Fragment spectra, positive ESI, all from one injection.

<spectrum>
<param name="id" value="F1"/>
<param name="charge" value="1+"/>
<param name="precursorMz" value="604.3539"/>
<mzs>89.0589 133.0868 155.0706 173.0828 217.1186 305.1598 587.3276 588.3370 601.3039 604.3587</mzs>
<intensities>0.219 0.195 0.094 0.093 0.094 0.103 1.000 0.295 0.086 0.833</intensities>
<ann>"" "" "C8H11O3+" "" "" "C14H25O7+" "C30H48N2NaO8+" "C30H49N2NaO8+•" "" "C30H51N3NaO8+ (precursor)"</ann>
</spectrum>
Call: Best formula C30H51N3O8 as [M+Na]+; not identified further. Retention 173 s.

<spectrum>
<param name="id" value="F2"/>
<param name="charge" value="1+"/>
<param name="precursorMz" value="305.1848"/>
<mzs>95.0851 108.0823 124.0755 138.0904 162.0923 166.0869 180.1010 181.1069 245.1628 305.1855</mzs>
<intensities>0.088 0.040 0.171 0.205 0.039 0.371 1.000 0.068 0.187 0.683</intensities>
<ann>"C7H11+" "" "C7H10NO+" "C8H12NO+" "" "C9H12NO2+" "C10H14NO2+" "" "C15H21N2O+" "C17H25N2O3+ (precursor)"</ann>
</spectrum>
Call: The ion is C17H25N2O3+. Retention 198 s.

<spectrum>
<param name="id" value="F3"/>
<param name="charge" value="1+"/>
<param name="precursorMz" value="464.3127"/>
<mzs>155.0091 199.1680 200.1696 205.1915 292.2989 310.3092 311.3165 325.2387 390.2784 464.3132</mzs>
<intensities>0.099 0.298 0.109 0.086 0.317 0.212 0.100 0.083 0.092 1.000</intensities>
<ann>"C3H8O5P+" "C12H23O2+" "" "" "C20H38N+" "C20H40NO+" "" "" "C20H41NO4P+" "C23H47NO6P+ (precursor)"</ann>
</spectrum>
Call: The ion is C23H47NO6P+. Retention 367 s.

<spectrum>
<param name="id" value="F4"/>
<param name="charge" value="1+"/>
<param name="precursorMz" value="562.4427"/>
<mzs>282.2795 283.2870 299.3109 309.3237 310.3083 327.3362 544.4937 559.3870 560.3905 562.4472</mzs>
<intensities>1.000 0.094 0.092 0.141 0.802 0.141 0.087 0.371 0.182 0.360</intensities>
<ann>"C18H36NO+" "" "" "" "C20H40NO+" "" "" "" "" "C32H61NNaO5+ (precursor)"</ann>
</spectrum>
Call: C32H61NNaO5+; most likely C32H61NO5 as [M+Na]+. No structure assigned. Class: Carboxylic acids and derivatives. This ion alone may not settle the call. Retention 560 s.

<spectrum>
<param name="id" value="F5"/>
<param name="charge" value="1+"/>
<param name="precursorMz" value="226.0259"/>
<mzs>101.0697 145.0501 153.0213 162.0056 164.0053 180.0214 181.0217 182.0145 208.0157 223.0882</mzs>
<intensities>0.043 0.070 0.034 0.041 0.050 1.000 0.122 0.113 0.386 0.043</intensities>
<ann>"" "" "" "" "" "C9H7ClNO+" "" "" "C10H7ClNO2+" ""</ann>
</spectrum>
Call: C10H9ClNO3+; most likely C10H8ClNO3 as [M+H]+. No structure assigned. Class: Indoles and derivatives. Retention 189 s.

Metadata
Sample origin: Homo sapiens
Acquired on: maXis impact HD
Sample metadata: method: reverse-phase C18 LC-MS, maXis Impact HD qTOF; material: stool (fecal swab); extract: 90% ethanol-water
Data set: American Gut Phase 1 - Metabolomics
Keywords: human, stool, fecal, metabolome
